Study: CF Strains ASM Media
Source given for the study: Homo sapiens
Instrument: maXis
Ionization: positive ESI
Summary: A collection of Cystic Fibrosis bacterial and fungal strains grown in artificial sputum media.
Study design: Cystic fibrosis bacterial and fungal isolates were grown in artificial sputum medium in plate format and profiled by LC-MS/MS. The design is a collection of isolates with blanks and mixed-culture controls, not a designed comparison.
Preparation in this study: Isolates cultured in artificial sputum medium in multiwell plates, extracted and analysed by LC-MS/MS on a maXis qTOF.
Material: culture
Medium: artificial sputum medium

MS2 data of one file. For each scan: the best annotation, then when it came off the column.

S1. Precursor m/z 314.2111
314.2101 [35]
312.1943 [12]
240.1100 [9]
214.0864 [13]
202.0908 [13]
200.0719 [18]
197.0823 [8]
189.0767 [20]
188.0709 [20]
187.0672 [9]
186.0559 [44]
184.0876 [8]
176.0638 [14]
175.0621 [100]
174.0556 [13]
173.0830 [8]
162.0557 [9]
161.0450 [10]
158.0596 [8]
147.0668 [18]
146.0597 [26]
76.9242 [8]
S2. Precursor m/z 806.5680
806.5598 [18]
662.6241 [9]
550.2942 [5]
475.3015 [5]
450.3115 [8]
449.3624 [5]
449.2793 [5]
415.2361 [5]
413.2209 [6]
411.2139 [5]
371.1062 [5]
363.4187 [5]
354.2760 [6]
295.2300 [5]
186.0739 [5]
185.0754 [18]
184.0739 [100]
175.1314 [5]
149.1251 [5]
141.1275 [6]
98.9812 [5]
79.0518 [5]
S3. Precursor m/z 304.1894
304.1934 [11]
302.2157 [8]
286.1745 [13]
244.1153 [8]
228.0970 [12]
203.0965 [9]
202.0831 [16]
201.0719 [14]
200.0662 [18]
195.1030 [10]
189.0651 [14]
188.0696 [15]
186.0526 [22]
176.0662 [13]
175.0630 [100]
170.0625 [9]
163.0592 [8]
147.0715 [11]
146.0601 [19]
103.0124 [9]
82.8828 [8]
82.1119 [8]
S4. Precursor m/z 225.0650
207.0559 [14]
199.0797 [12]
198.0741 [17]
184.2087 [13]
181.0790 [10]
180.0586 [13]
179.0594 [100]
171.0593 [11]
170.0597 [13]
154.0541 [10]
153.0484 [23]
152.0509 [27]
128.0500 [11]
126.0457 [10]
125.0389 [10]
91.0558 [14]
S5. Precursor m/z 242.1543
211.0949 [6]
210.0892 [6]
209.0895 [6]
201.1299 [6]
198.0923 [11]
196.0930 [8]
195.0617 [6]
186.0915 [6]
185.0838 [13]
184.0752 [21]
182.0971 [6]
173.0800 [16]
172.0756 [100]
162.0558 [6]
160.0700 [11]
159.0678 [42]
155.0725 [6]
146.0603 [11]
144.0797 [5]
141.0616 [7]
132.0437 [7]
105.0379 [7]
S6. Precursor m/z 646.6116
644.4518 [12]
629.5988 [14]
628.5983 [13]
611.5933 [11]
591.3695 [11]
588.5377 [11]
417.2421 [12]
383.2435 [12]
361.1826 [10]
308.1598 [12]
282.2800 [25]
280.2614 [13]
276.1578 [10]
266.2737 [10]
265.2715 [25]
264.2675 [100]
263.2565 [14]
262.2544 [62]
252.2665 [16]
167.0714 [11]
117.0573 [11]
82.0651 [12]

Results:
S1 (314.2111): Likely formula C20H27NO2 ([M+H]+, ion C20H28NO2+). Likely class: Quinolines and derivatives. RT = 8.6 min.
Candidates for C20H27NO2 [M+H]+, with the chance of each: 1-hydroxy-2-[(Z)-undec-4-enyl]quinolin-4-one, CCCCCCC=CCCCc1cc(=O)c2ccccc2n1O: 0.07 | CCCCCCCCCC=Cc1[nH]c2ccccc2c(=O)c1O (in silico): 0.07 | CCCCCCCC=CCc1[nH]c2ccccc2c(=O)c1OC (in silico): 0.03 | not listed: 0.83
Peaks: 314.2101 = C20H28NO2+ precursor | 214.0864 = C13H12NO2+ (loss of C7H16) | 200.0719 = C12H10NO2+ (loss of C8H18) | 188.0709 = C11H10NO2+ (loss of C9H18) | 186.0559 = C11H8NO2+ (loss of C9H20) | 174.0556 = C10H8NO2+ (loss of C10H20) | 162.0557 = C9H8NO2+ (loss of C11H20) | 158.0596 = C10H8NO+ (loss of C10H20O) | 146.0597 = C9H8NO+ (loss of C11H20O)
S2 (806.5680): [M+H]+ of PC 38:6, C46H80NO8P (rule-based lipid annotation). RT = 8.4 min.
Peaks: 550.2942 = C29H45NO7P+ | 450.3115 = C26H45NO3P+ | 449.3624 = C28H49O4+ | 449.2793 = C26H42O4P+ | 354.2760 = C17H41NO4P+ | 184.0739 = C5H15NO4P+ | 175.1314 = C9H19O3+ | 141.1275 = C9H17O+
S3 (304.1894): The ion is C18H26NO3+. RT = 10.0 min.
Peaks: 304.1934 = C18H26NO3+ precursor | 195.1030 = C11H15O3+ (loss of C7H11N) | 188.0696 = C11H10NO2+ (loss of C7H16O) | 146.0601 = C9H8NO+ (loss of C9H18O2)
S4 (225.0650): C13H8N2O2, [M+H]+: phenazine-1-carboxylic acid or an isomer (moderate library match). O=C(O)c1cccc2nc3ccccc3nc12. (Organoheterocyclic compounds > Diazanaphthalenes). RT = 9.0 min.
Peaks: 207.0559 = C13H7N2O+ (loss of H2O) | 179.0594 = C12H7N2+ (loss of CH2O2) | 170.0597 = C11H8NO+ (loss of C2HNO) | 152.0509 = C11H6N+ (loss of C2H3NO2) | 128.0500 = C9H6N+ (loss of C4H3NO2)
S5 (242.1543): The ion is C16H20NO+. Likely class: Quinolines and derivatives. RT = 5.0 min.
Peaks: 198.0923 = C13H12NO+ (loss of C3H8) | 186.0915 = C12H12NO+ (loss of C4H8) | 184.0752 = C12H10NO+ (loss of C4H10) | 182.0971 = C13H12N+ (loss of C3H8O) | 172.0756 = C11H10NO+ (loss of C5H10) | 146.0603 = C9H8NO+ (loss of C7H12) | 144.0797 = C10H10N+ (loss of C6H10O) | 132.0437 = C8H6NO+ (loss of C8H14)
S6 (646.6116): [M+H]+ of Cer 42:3;O2, C42H79NO3 (rule-based lipid annotation). RT = 11.0 min.
Peaks: 628.5983 = C42H78NO2+ (loss of H2O) | 588.5377 = C38H70NO3+ (loss of C4H10) | 282.2800 = C18H36NO+ | 280.2614 = C18H34NO+ | 264.2675 = C18H34N+ | 262.2544 = C18H32N+ | 252.2665 = C17H34N+ | 167.0714 = C9H11O3+ | 82.0651 = C5H8N+
